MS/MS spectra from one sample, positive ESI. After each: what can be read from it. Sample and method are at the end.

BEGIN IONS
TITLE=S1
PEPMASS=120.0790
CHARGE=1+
96.046 49
103.052 999 C8H7+ (loss of NH3)
104.057 173
105.044 67
118.065 110
120.082 154
END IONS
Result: Ion formula C8H10N+; adduct and structure open. tR 0.4 min.

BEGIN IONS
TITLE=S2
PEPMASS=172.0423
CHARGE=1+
120.043 97 C7H6NO+ (loss of H4OS)
121.072 45
125.996 79
126.036 999 C6H8NS+ (loss of CH2O2)
127.043 433
128.045 137
129.987 99
133.050 135
140.013 106
153.990 40
155.058 50
157.019 146
161.047 41
162.044 56
169.040 42
172.041 422 C7H10NO2S+ precursor
END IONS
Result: Ion C7H10NO2S+, likely [M+H]+ of C7H9NO2S; structure open. tR 1.5 min.

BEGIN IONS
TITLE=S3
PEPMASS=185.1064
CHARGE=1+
95.069 21
97.062 14
100.072 19
103.052 37
110.096 15
116.974 19
118.062 99
126.097 17
130.068 18
140.081 17
141.062 15
144.079 20 C10H10N+ (loss of C2H3N)
144.101 32
145.075 40 C9H9N2+ (loss of C3H4)
152.094 14
157.076 195 C10H9N2+ (loss of C2H4)
158.083 30
164.980 15
170.058 21
183.146 29
185.106 999 C12H13N2+ precursor
END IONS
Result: Ion C12H13N2+, likely [M+H]+ of C12H12N2; structure open. tR 1.9 min.

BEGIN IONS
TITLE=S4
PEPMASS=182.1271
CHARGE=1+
112.111 55 C7H14N+ (loss of C2H2N2O)
124.049 659 C5H6N3O+ (loss of C4H10)
125.050 39
126.064 141 C5H8N3O+ (loss of C4H8)
135.091 41 C8H11N2+ (loss of CH5NO)
138.063 56
139.072 999
140.077 140
153.082 33
182.126 300 C9H16N3O+ precursor
END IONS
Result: Ion C9H16N3O+, likely [M+H]+ of C9H15N3O; structure open. tR 2.5 min.

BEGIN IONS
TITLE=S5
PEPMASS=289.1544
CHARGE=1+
111.102 62
114.064 70
130.061 298
132.045 107
144.100 81 C7H14NO2+
146.059 89 C9H8NO+
157.074 69 C10H9N2+
158.058 999 C10H8NO+
159.062 116
160.072 152
175.085 124 C10H11N2O+
175.115 115
186.053 58 C11H8NO2+
193.001 121
201.101 113 C12H13N2O+ (loss of C4H8O2)
202.077 61
241.093 59
241.137 60
243.148 512 C15H19N2O+ (loss of CH2O2)
244.141 89
287.140 68
289.158 187
END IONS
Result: Ion C16H21N2O3+, likely [M+H]+ of C16H20N2O3; structure open. tR 2.8 min.
Possible structures for C16H20N2O3 [M+H]+ (probability): CC(C)CC1NC(C(=O)O)CC12C(=O)Nc1ccccc12 (in silico) (18%); none of these (82%)

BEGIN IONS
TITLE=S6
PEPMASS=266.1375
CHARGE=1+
103.053 139 C8H7+
105.070 124 C8H9+
107.047 44 C7H7O+
117.056 55
119.073 40
120.080 276 C8H10N+
130.060 90
132.080 999 C9H10N+
133.083 127
146.057 43
152.055 103
163.085 46
176.082 39
177.099 52
178.084 879 C10H12NO2+ (loss of C4H8O2)
179.090 60
202.088 71
205.096 53
221.166 44
222.109 44 C12H16NO3+ (loss of C2H4O)
224.133 49
264.161 40
END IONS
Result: Ion formula C14H20NO4+; adduct and structure open. Class: Carboxylic acids and derivatives. tR 2.9 min.

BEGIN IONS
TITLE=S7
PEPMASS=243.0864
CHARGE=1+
103.053 48 C8H7+
118.063 59
130.064 75 C9H8N+
145.075 174 C9H9N2+ (loss of C3H2N2O2)
157.062 63
170.071 221 C10H8N3+ (loss of C2H3NO2)
172.086 999 C10H10N3+ (loss of C2HNO2)
173.089 165
190.094 55
197.082 44 C11H9N4+ (loss of CH2O2)
198.065 491 C11H8N3O+ (loss of CH3NO)
199.069 62
200.080 81 C11H10N3O+ (loss of HNCO)
216.076 948 C11H10N3O2+ (loss of HCN)
217.077 122
218.093 37
243.086 460 C12H11N4O2+ precursor
END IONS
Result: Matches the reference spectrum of lumichrome. Formula C12H10N4O2, ion [M+H]+, structure Cc1cc2nc3[nH]c(=O)[nH]c(=O)c3nc2cc1C. tR 3.4 min.

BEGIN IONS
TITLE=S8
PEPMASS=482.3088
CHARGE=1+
107.083 157
145.096 167
147.117 190 C11H15+
157.100 286 C12H13+
158.080 373
159.115 348 C12H15+
185.133 172
197.129 253
199.145 242 C15H19+
209.130 212 C16H17+
211.145 224
213.162 261 C16H21+
225.161 183 C17H21+
227.142 386 C16H19O+
253.160 185
317.222 331 C24H29+
335.234 999 C24H31O+
336.237 214
353.246 359 C24H33O2+
410.269 773 C26H36NO3+ (loss of H8O4)
411.274 238
428.276 286 C26H38NO4+ (loss of 3 H2O)
END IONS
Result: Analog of 3alpha,6beta,7beta,12alpha-Tetrahydroxy-5beta-cholan-24-oic Acid (CC(CCC(=O)O)C1CCC2C3C(O)C(O)C4CC(O)CCC4(C)C3CC(O)C12C); mass difference +57.0215, +C2H3NO. Ion C26H44NO7+, neutral C26H43NO7. The link is tentative. tR 4.1 min.

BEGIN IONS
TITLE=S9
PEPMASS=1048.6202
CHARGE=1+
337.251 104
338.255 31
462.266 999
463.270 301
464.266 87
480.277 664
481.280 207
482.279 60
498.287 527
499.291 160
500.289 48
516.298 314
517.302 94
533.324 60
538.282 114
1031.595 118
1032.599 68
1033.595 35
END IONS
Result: Ion formula C52H94N3O14S2+; adduct and structure open. This ion alone may not settle the call. tR 4.2 min.

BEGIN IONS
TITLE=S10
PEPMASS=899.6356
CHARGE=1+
339.267 52 C24H35O+
412.283 30
414.298 999 C26H40NO3+
415.302 291
416.304 47
430.293 45 C26H40NO4+
432.308 597 C26H42NO4+
433.312 166
448.304 41 C26H42NO5+
450.319 163 C26H44NO5+
451.324 43
899.637 48 C52H87N2O10+ precursor
END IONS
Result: Ion formula C52H87N2O10+; adduct and structure open. tR 4.7 min.

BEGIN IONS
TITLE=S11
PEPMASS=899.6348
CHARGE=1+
321.256 45 C24H33+
337.251 124 C24H33O+
338.254 45
339.267 160 C24H35O+
353.246 69 C24H33O2+
354.251 48
355.261 123 C24H35O2+
412.283 163 C26H38NO3+
413.287 58
414.299 999 C26H40NO3+
415.302 310
416.302 46
428.279 255
429.282 167
430.293 491 C26H40NO4+
431.296 194
432.309 249 C26H42NO4+
433.310 84
448.304 174 C26H42NO5+
449.306 59
450.318 210 C26H44NO5+
451.322 64
END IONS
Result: Ion formula C52H87N2O10+; adduct and structure open. Class: Steroids and steroid derivatives. tR 4.8 min.
Possible structures for C26H43NO5 [2M+H]+ (probability): Glycoursodeoxycholic acid, CC(CCC(=O)NCC(=O)O)C1CCC2C3C(O)CC4CC(O)CCC4(C)C3CCC12C (22%); Glycohyodeoxycholic acid, CC(CCC(=O)NCC(=O)O)C1CCC2C3CC(O)C4CC(O)CCC4(C)C3CCC12C (17%); none of these (61%)

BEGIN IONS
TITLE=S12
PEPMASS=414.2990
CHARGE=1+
105.068 539 C8H9+
119.082 543
133.100 892 C10H13+
135.115 547 C10H15+
145.099 645
147.116 730 C11H15+
158.082 617 C7H12NO3+
159.114 793
161.131 803 C12H17+
175.145 688 C13H19+
185.131 587 C14H17+
187.146 562 C14H19+
199.147 999 C15H19+
201.163 940 C15H21+
209.131 535 C16H17+
211.149 673 C16H19+
213.160 777
215.178 555 C16H23+
227.176 631 C17H23+
337.250 606 C24H33O+ (loss of C2H7NO2)
339.262 729
414.298 608 C26H40NO3+ precursor
END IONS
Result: Ion formula C26H40NO3+; adduct and structure open. tR 4.8 min.

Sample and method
Source given for the study: animalia
Instrument: maXis
Preparation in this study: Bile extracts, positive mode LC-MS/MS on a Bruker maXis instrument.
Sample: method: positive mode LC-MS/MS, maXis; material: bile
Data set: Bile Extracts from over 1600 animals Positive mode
Keywords: Bile Acids, Animals, Bile Salts
